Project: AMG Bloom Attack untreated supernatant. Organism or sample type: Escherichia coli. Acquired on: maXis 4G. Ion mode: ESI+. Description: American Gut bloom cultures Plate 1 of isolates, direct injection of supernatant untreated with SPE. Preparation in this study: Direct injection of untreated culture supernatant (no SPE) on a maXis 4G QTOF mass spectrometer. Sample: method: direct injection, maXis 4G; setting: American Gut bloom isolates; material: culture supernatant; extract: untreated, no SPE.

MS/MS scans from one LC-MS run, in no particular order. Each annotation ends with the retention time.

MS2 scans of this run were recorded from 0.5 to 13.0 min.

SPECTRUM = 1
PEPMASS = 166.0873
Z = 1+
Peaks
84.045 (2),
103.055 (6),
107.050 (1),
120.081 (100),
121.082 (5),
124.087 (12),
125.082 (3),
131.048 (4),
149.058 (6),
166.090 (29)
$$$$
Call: Neutral formula C9H11NO2 ([M+H]+); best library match Phenylalanine, SMILES NC(Cc1ccccc1)C(=O)O. Compound class: Organic acids and derivatives > Carboxylic acids and derivatives. RT 9.8 min.
Peak assignments: 120.081: C8H10N+ (loss of CH2O2) | 107.050: C7H7O+ (loss of C2H5NO) | 103.055: C8H7+ (loss of CH5NO2)

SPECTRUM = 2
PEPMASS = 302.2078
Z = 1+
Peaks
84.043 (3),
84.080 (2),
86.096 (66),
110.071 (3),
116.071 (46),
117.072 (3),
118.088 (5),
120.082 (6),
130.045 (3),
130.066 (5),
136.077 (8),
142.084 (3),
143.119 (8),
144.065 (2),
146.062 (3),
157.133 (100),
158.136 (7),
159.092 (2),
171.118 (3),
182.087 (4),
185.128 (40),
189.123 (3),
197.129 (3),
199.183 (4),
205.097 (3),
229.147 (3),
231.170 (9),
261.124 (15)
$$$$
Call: Likely formula C14H27N3O4 ([M+H]+, ion C14H28N3O4+). RT 1.8 min.
Peak assignments: 231.170: C11H23N2O3+ (loss of C3H5NO) | 185.128: C9H17N2O2+ | 157.133: C8H17N2O+ | 136.077: C8H10NO+ | 130.066: C9H8N+ | 116.071: C5H10NO2+ | 86.096: C5H12N+

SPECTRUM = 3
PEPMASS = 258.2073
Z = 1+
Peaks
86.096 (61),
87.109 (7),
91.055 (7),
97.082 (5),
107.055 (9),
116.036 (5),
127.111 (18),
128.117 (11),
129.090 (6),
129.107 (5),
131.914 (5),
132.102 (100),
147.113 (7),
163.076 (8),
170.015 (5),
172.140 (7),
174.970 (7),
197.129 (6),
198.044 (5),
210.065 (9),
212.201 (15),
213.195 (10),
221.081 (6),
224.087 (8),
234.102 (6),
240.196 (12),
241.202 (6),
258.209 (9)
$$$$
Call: Likely formula C14H27NO3 ([M+H]+, ion C14H28NO3+). Class: Carboxylic acids and derivatives. RT 3.9 min.
Peak assignments: 258.209: C14H28NO3+ (precursor) | 240.196: C14H26NO2+ (loss of H2O) | 212.201: C13H26NO+ (loss of CH2O2) | 132.102: C6H14NO2+ | 127.111: C8H15O+ | 91.055: C7H7+ | 86.096: C5H12N+
Possible structures for C14H27NO3 [M+H]+ (probability): 3-methyl-2-(octanoylamino)pentanoic acid, CCCCCCCC(=O)NC(C(=O)O)C(C)CC (in silico): 0.08 | Leu-C8:0, CCCCCCCC(=O)NC(CC(C)C)C(=O)O: 0.04 | not listed: 0.88

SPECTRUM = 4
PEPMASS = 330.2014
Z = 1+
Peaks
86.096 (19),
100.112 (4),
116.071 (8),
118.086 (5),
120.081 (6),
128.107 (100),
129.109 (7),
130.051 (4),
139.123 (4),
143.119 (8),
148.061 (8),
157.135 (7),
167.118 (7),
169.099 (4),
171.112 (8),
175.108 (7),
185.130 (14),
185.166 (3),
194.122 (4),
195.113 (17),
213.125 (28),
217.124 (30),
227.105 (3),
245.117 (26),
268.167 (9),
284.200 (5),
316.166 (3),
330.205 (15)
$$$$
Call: Likely formula C15H27N3O5 ([M+H]+, ion C15H28N3O5+). RT 2.5 min.
Peak assignments: 330.205: C15H28N3O5+ (precursor) | 268.167: C13H22N3O3+ (loss of C2H6O2) | 217.124: C14H17O2+ | 213.125: C10H17N2O3+ | 195.113: C10H15N2O2+ | 185.130: C9H17N2O2+ | 175.108: C7H15N2O3+ | 167.118: C9H15N2O+ | 148.061: C5H10NO4+ | 143.119: C7H15N2O+ | 139.123: C8H15N2+ | 128.107: C7H14NO+ | 120.081: C8H10N+ | 118.086: C5H12NO2+ | 116.071: C5H10NO2+ | 86.096: C5H12N+

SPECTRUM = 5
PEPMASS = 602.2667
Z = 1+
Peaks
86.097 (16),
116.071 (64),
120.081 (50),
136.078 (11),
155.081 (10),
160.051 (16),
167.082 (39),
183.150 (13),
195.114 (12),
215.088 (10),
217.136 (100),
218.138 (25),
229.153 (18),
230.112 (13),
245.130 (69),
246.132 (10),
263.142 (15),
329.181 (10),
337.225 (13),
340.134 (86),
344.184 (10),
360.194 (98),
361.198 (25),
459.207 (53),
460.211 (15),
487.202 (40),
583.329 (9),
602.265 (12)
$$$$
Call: Likely formula C29H39N5O7S ([M+H]+, ion C29H40N5O7S+). Class: Polypeptides. RT 2.8 min.
Peak assignments: 602.265: C29H40N5O7S+ (precursor) | 487.202: C24H31N4O5S+ | 340.134: C15H22N3O4S+ | 245.130: C14H17N2O2+ | 230.112: C15H18S+• | 183.150: C10H19N2O+ | 167.082: C8H11N2O2+ | 160.051: C8H6N3O+ | 155.081: C7H11N2O2+ | 136.078: C5H14NOS+ | 120.081: C8H10N+ | 116.071: C5H10NO2+ | 86.097: C5H12N+
Possible structures for C29H39N5O7S [M+H]+ (probability): CSCCC(NC(=O)C1CCC(=O)N1)C(=O)N1CCCC1C(=O)NC(Cc1ccccc1)C(=O)N1CCCC1C(=O)O (in silico): 0.21 | not listed: 0.79

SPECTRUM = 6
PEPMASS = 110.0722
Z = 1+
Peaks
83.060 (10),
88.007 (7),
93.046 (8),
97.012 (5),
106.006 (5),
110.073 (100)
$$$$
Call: Likely formula C5H7N3 ([M+H]+, ion C5H8N3+). RT 8.2 min.
Peak assignments: 93.046: C5H5N2+ (loss of NH3) | 83.060: C4H7N2+ (loss of HCN)
Possible structures for C5H7N3 [M+H]+ (probability): 3,4-diaminopyridine, N=c1cc[nH]cc1N: 0.24 | pyridine-2,5-diamine, Nc1ccc(N)nc1: 0.07 | not listed: 0.69

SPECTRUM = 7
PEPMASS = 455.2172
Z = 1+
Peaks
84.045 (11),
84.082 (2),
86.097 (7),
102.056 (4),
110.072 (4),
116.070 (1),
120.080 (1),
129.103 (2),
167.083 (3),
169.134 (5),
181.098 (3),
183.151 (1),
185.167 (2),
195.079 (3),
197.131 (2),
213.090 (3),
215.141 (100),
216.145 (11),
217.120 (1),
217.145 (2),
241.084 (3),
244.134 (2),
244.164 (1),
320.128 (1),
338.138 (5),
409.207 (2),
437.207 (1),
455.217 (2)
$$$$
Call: Likely formula C20H30N4O8 ([M+H]+, ion C20H31N4O8+). RT 2.3 min.
Peak assignments: 455.217: C20H31N4O8+ (precursor) | 215.141: C10H19N2O3+ | 169.134: C9H17N2O+ | 110.072: C5H8N3+ | 86.097: C5H12N+ | 84.045: C4H6NO+
Possible structures for C20H30N4O8 [M+H]+ (probability): CC(C)C(NC(=O)C1CCCN1C(=O)C(CCC(=O)O)NC(=O)C1CCC(=O)N1)C(=O)O (in silico): 0.16 | not listed: 0.84

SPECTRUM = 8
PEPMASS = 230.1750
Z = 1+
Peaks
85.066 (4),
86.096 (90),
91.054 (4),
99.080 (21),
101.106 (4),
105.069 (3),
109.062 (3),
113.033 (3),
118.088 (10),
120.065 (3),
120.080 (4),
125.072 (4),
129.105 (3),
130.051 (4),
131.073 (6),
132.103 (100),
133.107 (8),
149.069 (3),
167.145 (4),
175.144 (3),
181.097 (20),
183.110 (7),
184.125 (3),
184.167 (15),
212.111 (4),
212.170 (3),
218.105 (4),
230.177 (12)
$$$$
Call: Likely formula C12H23NO3 ([M+H]+, ion C12H24NO3+). Class: Carboxylic acids and derivatives. RT 3.2 min.
Peak assignments: 230.177: C12H24NO3+ (precursor) | 132.103: C6H14NO2+ (loss of C6H10O) | 120.080: C8H10N+ | 99.080: C6H11O+ | 86.096: C5H12N+ | 85.066: C5H9O+

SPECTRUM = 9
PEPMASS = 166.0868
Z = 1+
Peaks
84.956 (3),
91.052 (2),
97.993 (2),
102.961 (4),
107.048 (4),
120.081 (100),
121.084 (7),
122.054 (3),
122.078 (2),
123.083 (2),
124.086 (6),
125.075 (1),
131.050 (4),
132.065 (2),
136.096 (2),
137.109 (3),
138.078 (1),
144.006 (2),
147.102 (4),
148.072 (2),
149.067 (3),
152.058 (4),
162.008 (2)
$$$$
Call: Composition C9H12NO2+; not identified further. RT 3.3 min.
Peak assignments: 120.081: C8H10N+ (loss of CH2O2) | 107.048: C7H7O+ (loss of C2H5NO)
Possible structures (probability): Cinnamic acid, O=C(O)C=Cc1ccccc1 as [M+NH4]+: 0.22 | Phenylalanine, NC(Cc1ccccc1)C(=O)O as [M+H]+: 0.03 | not listed: 0.75

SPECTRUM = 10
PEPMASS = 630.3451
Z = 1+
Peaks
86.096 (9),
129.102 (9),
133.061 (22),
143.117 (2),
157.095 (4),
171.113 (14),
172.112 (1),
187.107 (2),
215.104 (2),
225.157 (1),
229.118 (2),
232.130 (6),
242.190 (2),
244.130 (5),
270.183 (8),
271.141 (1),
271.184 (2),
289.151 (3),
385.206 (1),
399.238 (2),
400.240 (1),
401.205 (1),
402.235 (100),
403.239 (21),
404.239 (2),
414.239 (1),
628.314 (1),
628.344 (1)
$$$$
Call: Likely formula C27H47N7O10 ([M+H]+, ion C27H48N7O10+). Class: Polypeptides. RT 1.0 min.
Peak assignments: 171.113: C8H15N2O2+ | 133.061: C4H9N2O3+ | 129.102: C6H13N2O+ | 86.096: C5H12N+

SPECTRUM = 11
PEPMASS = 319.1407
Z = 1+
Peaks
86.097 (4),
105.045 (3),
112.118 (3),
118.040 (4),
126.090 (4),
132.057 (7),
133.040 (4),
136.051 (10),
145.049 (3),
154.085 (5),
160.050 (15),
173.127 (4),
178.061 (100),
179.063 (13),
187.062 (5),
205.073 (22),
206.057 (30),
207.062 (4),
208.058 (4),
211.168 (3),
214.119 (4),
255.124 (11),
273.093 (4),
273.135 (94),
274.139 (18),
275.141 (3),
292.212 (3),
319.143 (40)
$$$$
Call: Likely formula C15H18N4O4 ([M+H]+, ion C15H19N4O4+). Class: Carboxylic acids and derivatives. RT 2.9 min.
Peak assignments: 319.143: C15H19N4O4+ (precursor) | 273.135: C14H17N4O2+ (loss of CH2O2) | 255.124: C14H15N4O+ (loss of CH2O2 + H2O) | 187.062: C9H7N4O+ | 178.061: C8H8N3O2+ | 160.050: C8H6N3O+ | 136.051: C6H6N3O+ | 133.040: C7H5N2O+ | 118.040: C6H4N3+

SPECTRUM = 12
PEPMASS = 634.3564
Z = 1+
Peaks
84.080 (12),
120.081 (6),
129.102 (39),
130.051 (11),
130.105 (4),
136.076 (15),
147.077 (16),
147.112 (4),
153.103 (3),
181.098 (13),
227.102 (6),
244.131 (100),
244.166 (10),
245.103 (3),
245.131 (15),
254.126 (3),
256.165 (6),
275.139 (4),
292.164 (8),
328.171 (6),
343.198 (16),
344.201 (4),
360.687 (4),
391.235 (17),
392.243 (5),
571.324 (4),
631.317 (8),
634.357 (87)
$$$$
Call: Likely formula C30H47N7O8 ([M+H]+, ion C30H48N7O8+). Class: Carboxylic acids and derivatives. RT 1.3 min.
Peak assignments: 634.357: C30H48N7O8+ (precursor) | 571.324: C29H43N6O6+ (loss of CH5NO2) | 343.198: C15H27N4O5+ | 275.139: C15H19N2O3+ | 256.165: C12H22N3O3+ | 245.131: C19H17+ | 244.166: C11H22N3O3+ | 227.102: C10H15N2O4+ | 181.098: C9H13N2O2+ | 147.077: C5H11N2O3+ | 136.076: C8H10NO+ | 130.051: C5H8NO3+ | 129.102: C6H13N2O+ | 120.081: C8H10N+ | 84.080: C5H10N+
Possible structures for C30H47N7O8 [M+H]+ (probability): CC(C)C(NC(=O)C(CCCCN)NC(=O)C(N)Cc1ccc(O)cc1)C(=O)N1CCCC1C(=O)NC(CCC(N)=O)C(=O)O (in silico): 0.21 | CC(C)C(NC(=O)C(Cc1ccc(O)cc1)NC(=O)C(N)CCCCN)C(=O)N1CCCC1C(=O)NC(CCC(N)=O)C(=O)O (in silico): 0.04 | not listed: 0.75
